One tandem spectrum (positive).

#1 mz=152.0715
107.045:85 109.058:33 110.044:431 111.047:51 128.059:231 134.058:89[C8H8NO+] 135.043:999[C8H7O2+] 135.106:26 136.047:61 152.071:249[precursor]
Annotation: Composition C8H10NO2+; not identified further. Estimated probability 1.00. RT 8.2 min.

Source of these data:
Source given for the study: Colostethus panamansis
Mass spectrometer: maXis
Medium: R2A broth
Extract: ethyl acetate
Setting: dorsal skin
Data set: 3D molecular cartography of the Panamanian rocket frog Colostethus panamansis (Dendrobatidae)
